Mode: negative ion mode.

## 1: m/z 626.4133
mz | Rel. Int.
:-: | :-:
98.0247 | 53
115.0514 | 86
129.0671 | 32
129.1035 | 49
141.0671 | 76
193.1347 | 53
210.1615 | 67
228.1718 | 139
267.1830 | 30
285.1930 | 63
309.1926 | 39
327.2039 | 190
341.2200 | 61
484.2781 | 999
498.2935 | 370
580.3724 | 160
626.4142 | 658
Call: The ion is C31H56N5O8-. (p = 0.97).
Peak formulas, by exact mass: 98.0247: C4H4NO2-; 115.0514: C4H7N2O2-; 129.1035: C6H13N2O-; 141.0671: C6H9N2O2-; 193.1347: C11H17N2O-; 210.1615: C11H20N3O-; 228.1718: C11H22N3O2-; 285.1930: C13H25N4O3-; 327.2039: C15H27N4O4-; 341.2200: C16H29N4O4-; 484.2781: C22H38N5O7-; 498.2935: C23H40N5O7-; 580.3724: C29H50N5O7-; 626.4142: C31H56N5O8- precursor

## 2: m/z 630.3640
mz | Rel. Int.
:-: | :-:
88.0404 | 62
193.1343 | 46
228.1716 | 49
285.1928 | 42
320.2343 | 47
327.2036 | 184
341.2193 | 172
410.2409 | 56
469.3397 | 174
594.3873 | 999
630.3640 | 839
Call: C30H53ClN5O7-; most likely C30H53N5O7 as [M+Cl]-. No structure assigned. Likely class: Peptidomimetics. (p = 0.98).
Ranked candidates for C30H53N5O7 [M+Cl]-: emericellamide D, CCCCCCC(C)C1CC(=O)NCC(=O)NC(C(C)C)C(=O)NC(CC(C)C)C(=O)NC(C)C(=O)NC(C)C(=O)O1, p=14%; emericellamide C, CCCCCCCC1OC(=O)C(C)NC(=O)C(C)NC(=O)C(CC(C)C)NC(=O)C(C(C)C)NC(=O)CNC(=O)C1C, p=11%; CCCCCCCCC1CC(=O)NCC(=O)NC(C(C)C)C(=O)NC(CC(C)C)C(=O)NC(C)C(=O)NC(C)C(=O)O1 (in silico), p=9%; CCCCCCC(C)C1OC(=O)CNC(=O)C(C)NC(=O)C(CC(C)C)NC(=O)C(C(C)C)NC(=O)CNC(=O)C1C, p=4%; none of these, p=62%
Peak formulas, by exact mass: 88.0404: C3H6NO2-; 193.1343: C11H17N2O-; 228.1716: C11H22N3O2-; 285.1928: C13H25N4O3-; 320.2343: C18H30N3O2-; 327.2036: C15H27N4O4-; 341.2193: C16H29N4O4-; 410.2409: C19H32N5O5-; 469.3397: C24H45N4O5-; 594.3873: C30H52N5O7-; 630.3640: C30H53ClN5O7- precursor

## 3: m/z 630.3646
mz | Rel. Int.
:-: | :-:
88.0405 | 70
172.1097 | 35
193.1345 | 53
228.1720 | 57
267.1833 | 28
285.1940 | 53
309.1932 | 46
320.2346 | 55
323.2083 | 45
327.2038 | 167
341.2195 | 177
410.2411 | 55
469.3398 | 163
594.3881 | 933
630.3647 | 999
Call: C30H53ClN5O7-; most likely C30H53N5O7 as [M+Cl]-. No structure assigned. Likely class: Peptidomimetics. (p = 0.98).
Ranked candidates for C30H53N5O7 [M+Cl]-: emericellamide D, CCCCCCC(C)C1CC(=O)NCC(=O)NC(C(C)C)C(=O)NC(CC(C)C)C(=O)NC(C)C(=O)NC(C)C(=O)O1, p=14%; emericellamide C, CCCCCCCC1OC(=O)C(C)NC(=O)C(C)NC(=O)C(CC(C)C)NC(=O)C(C(C)C)NC(=O)CNC(=O)C1C, p=11%; CCCCCCCCC1CC(=O)NCC(=O)NC(C(C)C)C(=O)NC(CC(C)C)C(=O)NC(C)C(=O)NC(C)C(=O)O1 (in silico), p=9%; CCCCCCC(C)C1OC(=O)CNC(=O)C(C)NC(=O)C(CC(C)C)NC(=O)C(C(C)C)NC(=O)CNC(=O)C1C, p=4%; none of these, p=62%
Peak formulas, by exact mass: 88.0405: C3H6NO2-; 193.1345: C11H17N2O-; 228.1720: C11H22N3O2-; 285.1940: C13H25N4O3-; 309.1932: C15H25N4O3-; 320.2346: C18H30N3O2-; 327.2038: C15H27N4O4-; 341.2195: C16H29N4O4-; 410.2411: C19H32N5O5-; 469.3398: C24H45N4O5-; 594.3881: C30H52N5O7-; 630.3647: C30H53ClN5O7- precursor

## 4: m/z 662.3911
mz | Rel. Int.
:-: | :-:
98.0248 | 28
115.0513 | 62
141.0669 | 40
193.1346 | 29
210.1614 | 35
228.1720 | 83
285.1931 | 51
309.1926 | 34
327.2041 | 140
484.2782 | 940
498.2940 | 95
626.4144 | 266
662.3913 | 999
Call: C31H57ClN5O8-; most likely C31H57N5O8 as [M+Cl]-. No structure assigned. Likely class: Polypeptides. (p = 0.95).
Ranked candidates for C31H57N5O8 [M+Cl]-: CCCCCCC(C)C(O)CC(=O)NCC(=O)NC(C(=O)NC(CC(C)C)C(=O)NC(C)C(=O)NC(C)C(=O)OC)C(C)C (in silico), p=15%; none of these, p=85%
Peak formulas, by exact mass: 115.0513: C4H7N2O2-; 141.0669: C6H9N2O2-; 228.1720: C11H22N3O2-; 285.1931: C13H25N4O3-; 327.2041: C15H27N4O4-; 626.4144: C31H56N5O8-; 662.3913: C31H57ClN5O8- precursor

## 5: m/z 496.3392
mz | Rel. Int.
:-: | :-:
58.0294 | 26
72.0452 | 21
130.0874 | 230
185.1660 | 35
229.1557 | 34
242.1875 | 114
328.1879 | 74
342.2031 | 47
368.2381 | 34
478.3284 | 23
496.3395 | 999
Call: C26H46N3O6-; most likely C26H47N3O6 as [M-H]-. No structure assigned. (p = 0.72).
Peak formulas, by exact mass: 58.0294: C2H4NO-; 72.0452: C3H6NO-; 130.0874: C6H12NO2-; 185.1660: C10H21N2O-; 229.1557: C11H21N2O3-; 242.1875: C12H24N3O2-; 328.1879: C15H26N3O5-; 342.2031: C16H28N3O5-; 478.3284: C26H44N3O5-; 496.3395: C26H46N3O6- precursor
